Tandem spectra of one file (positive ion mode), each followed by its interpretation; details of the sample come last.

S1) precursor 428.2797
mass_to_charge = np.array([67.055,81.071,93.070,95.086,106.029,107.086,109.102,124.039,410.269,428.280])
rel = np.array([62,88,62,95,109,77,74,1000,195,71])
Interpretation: The ion is C26H38NO4+. Estimated probability 1.00. CE 27.5.
Peaks: 428.280 C26H38NO4+ (precursor); 410.269 C26H36NO3+ (H2O lost); 124.039 C6H6NO2+; 109.102 C8H13+; 107.086 C8H11+; 106.029 C6H4NO+; 95.086 C7H11+; 93.070 C7H9+; 81.071 C6H9+; 67.055 C5H7+

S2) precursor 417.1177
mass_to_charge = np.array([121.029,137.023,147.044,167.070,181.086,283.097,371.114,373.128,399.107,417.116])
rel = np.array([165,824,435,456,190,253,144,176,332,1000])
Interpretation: The ion is C21H21O9+. Estimated probability 0.99. CE 27.5.
Peaks: 417.116 C21H21O9+ (precursor); 399.107 C21H19O8+ (H2O lost); 373.128 C20H21O7+ (CO2 lost); 371.114 C20H19O7+ (CH2O2 lost); 283.097 C17H15O4+ (C4H6O5 lost); 181.086 C10H13O3+; 167.070 C9H11O3+; 147.044 C9H7O2+; 137.023 C7H5O3+; 121.029 C7H5O2+

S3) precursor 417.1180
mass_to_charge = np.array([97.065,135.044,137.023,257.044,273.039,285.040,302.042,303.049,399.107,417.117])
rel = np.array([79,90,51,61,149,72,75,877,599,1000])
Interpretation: C21H21O9+; most likely C21H20O9 as [M+H]+. No structure assigned. Likely class: Flavonoids. Estimated probability 0.99. CE 27.5.
Peaks: 417.117 C21H21O9+ (precursor); 399.107 C21H19O8+ (H2O lost); 303.049 C15H11O7+ (C6H10O2 lost); 285.040 C15H9O6+ (C6H12O3 lost); 273.039 C14H9O6+ (C7H12O3 lost); 257.044 C14H9O5+ (C7H12O4 lost); 137.023 C7H5O3+; 135.044 C8H7O2+; 97.065 C6H9O+

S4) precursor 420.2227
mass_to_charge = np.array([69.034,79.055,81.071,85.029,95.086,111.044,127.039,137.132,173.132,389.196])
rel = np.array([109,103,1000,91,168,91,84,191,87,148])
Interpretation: C19H34NO9+; most likely C19H30O9 as [M+NH4]+. No structure assigned. Estimated probability 0.96. CE 27.5.
Peaks: 173.132 C13H17+; 137.132 C10H17+; 127.039 C6H7O3+; 111.044 C6H7O2+; 95.086 C7H11+; 85.029 C4H5O2+; 81.071 C6H9+; 79.055 C6H7+; 69.034 C4H5O+
Chance of each structure for C19H30O9 [M+NH4]+: CC(C)=CCCC(C)=CCOC1OC(COC(=O)CC(=O)O)C(O)C(O)C1O: 0.19; C=CC(C)(CCC=C(C)C)OC1OC(COC(=O)CC(=O)O)C(O)C(O)C1O: 0.16; not listed: 0.65

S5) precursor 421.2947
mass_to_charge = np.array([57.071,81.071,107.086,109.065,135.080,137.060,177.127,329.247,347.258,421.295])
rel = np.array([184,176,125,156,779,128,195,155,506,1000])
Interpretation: The ion is C25H41O5+. Estimated probability 0.98. CE 27.5.
Peaks: 421.295 C25H41O5+ (precursor); 347.258 C22H35O3+ (C3H6O2 lost); 329.247 C22H33O2+ (C3H8O3 lost); 177.127 C12H17O+; 137.060 C8H9O2+; 135.080 C9H11O+; 109.065 C7H9O+; 107.086 C8H11+; 81.071 C6H9+; 57.071 C4H9+

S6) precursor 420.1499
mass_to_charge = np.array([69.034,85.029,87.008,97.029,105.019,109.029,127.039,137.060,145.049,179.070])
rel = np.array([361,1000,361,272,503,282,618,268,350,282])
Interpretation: C17H26NO11+; most likely C17H22O11 as [M+NH4]+. No structure assigned. Estimated probability 0.99. CE 27.5.
Peaks: 179.070 C10H11O3+; 145.049 C6H9O4+; 137.060 C8H9O2+; 127.039 C6H7O3+; 109.029 C6H5O2+; 105.019 C3H5O4+; 97.029 C5H5O2+; 87.008 C3H3O3+; 85.029 C4H5O2+; 69.034 C4H5O+
Chance of each structure for C17H22O11 [M+NH4]+: O=C(O)CC(=O)OCC1OC(OCCc2ccc(O)c(O)c2)C(O)C(O)C1O (in silico): 0.13; not listed: 0.87

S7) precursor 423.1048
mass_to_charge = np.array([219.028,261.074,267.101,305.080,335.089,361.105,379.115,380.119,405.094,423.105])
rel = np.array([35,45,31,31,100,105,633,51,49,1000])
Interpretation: C21H20NaO8+; most likely C21H20O8 as [M+Na]+. No structure assigned. Estimated probability 0.90. CE 27.5.
Peaks: 423.105 C21H20NaO8+ (precursor); 405.094 C21H18NaO7+ (H2O lost); 379.115 C20H20NaO6+ (CO2 lost); 361.105 C20H18NaO5+ (CH2O3 lost); 335.089 C18H16NaO5+ (C3H4O3 lost); 305.080 C17H14NaO4+ (C4H6O4 lost); 267.101 C17H15O3+ (C4H5NaO5 lost); 261.074 C12H14NaO5+ (C9H6O3 lost); 219.028 C9H8NaO5+

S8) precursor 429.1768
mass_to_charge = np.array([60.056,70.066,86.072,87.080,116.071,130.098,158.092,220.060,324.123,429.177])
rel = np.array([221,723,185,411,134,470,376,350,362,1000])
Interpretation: C21H25N4O6+; most likely C21H24N4O6 as [M+H]+. No structure assigned. Estimated probability 0.97. CE 27.5.
Peaks: 429.177 C21H25N4O6+ (precursor); 324.123 C19H18NO4+ (C2H7N3O2 lost); 220.060 C11H10NO4+; 158.092 C6H12N3O2+; 130.098 C5H12N3O+; 116.071 C5H10NO2+; 87.080 C5H11O+; 86.072 C3H8N3+; 70.066 C4H8N+

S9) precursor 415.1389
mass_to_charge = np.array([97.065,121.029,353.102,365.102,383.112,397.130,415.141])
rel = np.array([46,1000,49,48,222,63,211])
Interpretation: The ion is C22H23O8+. Estimated probability 1.00. CE 27.5.
Peaks: 415.141 C22H23O8+ (precursor); 383.112 C21H19O7+ (CH4O lost); 365.102 C21H17O6+ (CH6O2 lost); 353.102 C20H17O6+ (C2H6O2 lost); 121.029 C7H5O2+; 97.065 C6H9O+

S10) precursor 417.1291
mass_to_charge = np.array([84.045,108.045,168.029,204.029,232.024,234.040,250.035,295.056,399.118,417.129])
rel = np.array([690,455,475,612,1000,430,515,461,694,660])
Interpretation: C20H21N2O8+; most likely C20H20N2O8 as [M+H]+. No structure assigned. Likely class: Carboxylic acids and derivatives. Estimated probability 0.94. CE 27.5.
Peaks: 417.129 C20H21N2O8+ (precursor); 399.118 C20H19N2O7+ (H2O lost); 295.056 C12H11N2O7+ (C8H10O lost); 250.035 C11H8NO6+ (C9H13NO2 lost); 234.040 C11H8NO5+ (C9H13NO3 lost); 232.024 C11H6NO5+ (C9H15NO3 lost); 204.029 C10H6NO4+; 168.029 C7H6NO4+; 108.045 C6H6NO+; 84.045 C4H6NO+

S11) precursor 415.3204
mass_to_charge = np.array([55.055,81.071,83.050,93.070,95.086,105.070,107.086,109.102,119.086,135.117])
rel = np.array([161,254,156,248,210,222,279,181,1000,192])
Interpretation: The ion is C27H43O3+. Estimated probability 1.00. CE 27.5.
Peaks: 135.117 C10H15+; 119.086 C9H11+; 109.102 C8H13+; 107.086 C8H11+; 105.070 C8H9+; 95.086 C7H11+; 93.070 C7H9+; 83.050 C5H7O+; 81.071 C6H9+; 55.055 C4H7+

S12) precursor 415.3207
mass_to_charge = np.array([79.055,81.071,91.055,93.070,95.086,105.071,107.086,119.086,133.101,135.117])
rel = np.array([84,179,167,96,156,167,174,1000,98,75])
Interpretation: The ion is C27H43O3+. Estimated probability 1.00. CE 27.5.
Peaks: 135.117 C10H15+; 133.101 C10H13+; 119.086 C9H11+; 107.086 C8H11+; 105.071 C8H9+; 95.086 C7H11+; 93.070 C7H9+; 91.055 C7H7+; 81.071 C6H9+; 79.055 C6H7+

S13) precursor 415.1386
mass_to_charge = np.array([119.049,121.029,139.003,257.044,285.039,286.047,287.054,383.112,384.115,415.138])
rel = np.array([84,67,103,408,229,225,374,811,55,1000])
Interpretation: Ion formula probably C22H23O8+. Estimated probability 0.58. CE 27.5.
Peaks: 415.138 C22H23O8+ (precursor); 383.112 C21H19O7+ (CH4O lost); 287.054 C15H11O6+ (C7H12O2 lost); 286.047 C15H10O6+•; 285.039 C15H9O6+ (C7H14O2 lost); 257.044 C14H9O5+ (C8H14O3 lost); 121.029 C7H5O2+; 119.049 C8H7O+

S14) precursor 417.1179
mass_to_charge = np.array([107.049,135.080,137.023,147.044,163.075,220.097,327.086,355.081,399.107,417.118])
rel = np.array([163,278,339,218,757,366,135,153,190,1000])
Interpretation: The ion is C21H21O9+. Estimated probability 0.99. CE 27.5.
Peaks: 417.118 C21H21O9+ (precursor); 399.107 C21H19O8+ (H2O lost); 355.081 C19H15O7+ (C2H6O2 lost); 327.086 C18H15O6+ (C3H6O3 lost); 163.075 C10H11O2+; 147.044 C9H7O2+; 137.023 C7H5O3+; 135.080 C9H11O+; 107.049 C7H7O+

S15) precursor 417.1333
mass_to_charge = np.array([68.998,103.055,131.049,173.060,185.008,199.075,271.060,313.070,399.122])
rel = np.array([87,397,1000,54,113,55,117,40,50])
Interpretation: The ion is C25H21O6+. Estimated probability 0.97. CE 27.5.
Peaks: 399.122 C25H19O5+ (H2O lost); 313.070 C17H13O6+ (C8H8 lost); 271.060 C15H11O5+ (C10H10O lost); 199.075 C13H11O2+; 185.008 C7H5O6+; 173.060 C11H9O2+; 131.049 C9H7O+; 103.055 C8H7+; 68.998 C3HO2+

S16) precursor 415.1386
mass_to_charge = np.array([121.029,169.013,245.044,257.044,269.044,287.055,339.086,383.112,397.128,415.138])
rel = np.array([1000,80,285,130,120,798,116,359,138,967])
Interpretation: The ion is C22H23O8+. Estimated probability 0.99. CE 27.5.
Peaks: 415.138 C22H23O8+ (precursor); 397.128 C22H21O7+ (H2O lost); 383.112 C21H19O7+ (CH4O lost); 339.086 C19H15O6+ (C3H8O2 lost); 287.055 C15H11O6+ (C7H12O2 lost); 269.044 C15H9O5+ (C7H14O3 lost); 257.044 C14H9O5+ (C8H14O3 lost); 245.044 C13H9O5+ (C9H14O3 lost); 169.013 C7H5O5+; 121.029 C7H5O2+

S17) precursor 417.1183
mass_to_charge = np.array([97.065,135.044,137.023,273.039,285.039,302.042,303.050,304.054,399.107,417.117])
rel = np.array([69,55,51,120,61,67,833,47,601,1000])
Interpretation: C21H21O9+; most likely C21H20O9 as [M+H]+. No structure assigned. Likely class: Flavonoids. Estimated probability 0.99. CE 27.5.
Peaks: 417.117 C21H21O9+ (precursor); 399.107 C21H19O8+ (H2O lost); 303.050 C15H11O7+ (C6H10O2 lost); 285.039 C15H9O6+ (C6H12O3 lost); 273.039 C14H9O6+ (C7H12O3 lost); 137.023 C7H5O3+; 135.044 C8H7O2+; 97.065 C6H9O+

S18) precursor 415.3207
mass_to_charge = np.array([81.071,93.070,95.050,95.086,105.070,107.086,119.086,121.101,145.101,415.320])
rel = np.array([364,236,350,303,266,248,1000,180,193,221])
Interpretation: The ion is C27H43O3+. Estimated probability 1.00. CE 27.5.
Peaks: 415.320 C27H43O3+ (precursor); 145.101 C11H13+; 121.101 C9H13+; 119.086 C9H11+; 107.086 C8H11+; 105.070 C8H9+; 95.086 C7H11+; 95.050 C6H7O+; 93.070 C7H9+; 81.071 C6H9+

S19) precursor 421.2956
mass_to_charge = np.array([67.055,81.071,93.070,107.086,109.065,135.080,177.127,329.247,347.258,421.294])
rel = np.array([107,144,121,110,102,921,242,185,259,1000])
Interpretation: The ion is C25H41O5+. Estimated probability 0.92. CE 27.5.
Peaks: 421.294 C25H41O5+ (precursor); 347.258 C22H35O3+ (C3H6O2 lost); 329.247 C22H33O2+ (C3H8O3 lost); 177.127 C12H17O+; 135.080 C9H11O+; 109.065 C7H9O+; 107.086 C8H11+; 93.070 C7H9+; 81.071 C6H9+; 67.055 C5H7+

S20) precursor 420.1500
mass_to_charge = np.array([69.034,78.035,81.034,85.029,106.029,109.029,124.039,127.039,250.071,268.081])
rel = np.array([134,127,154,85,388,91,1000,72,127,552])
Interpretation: C17H26NO11+; most likely C17H25NO11 as [M+H]+. No structure assigned. Likely class: Fatty Acyls. Estimated probability 0.98. CE 27.5.
Peaks: 268.081 C12H14NO6+ (C5H12O5 lost); 127.039 C6H7O3+; 124.039 C6H6NO2+; 109.029 C6H5O2+; 106.029 C6H4NO+; 85.029 C4H5O2+; 81.034 C5H5O+; 78.035 C5H4N+; 69.034 C4H5O+
Chance of each structure for C17H25NO11 [M+H]+: O=C(OCC1OC(OCC(O)C(O)C(O)CO)C(O)C(O)C1O)c1cccnc1 (in silico): 0.16; O=C(OCC1OC(OC(C(O)CO)C(O)CO)C(O)C(O)C1O)c1cccnc1 (in silico): 0.03; O=C(OCC1OC(OC(CO)C(O)C(O)CO)C(O)C(O)C1O)c1cccnc1 (in silico): 0.03; not listed: 0.78

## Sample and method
Species named by the depositors: Scutellaria barbata
Mass spectrometer: Q Exactive
Title: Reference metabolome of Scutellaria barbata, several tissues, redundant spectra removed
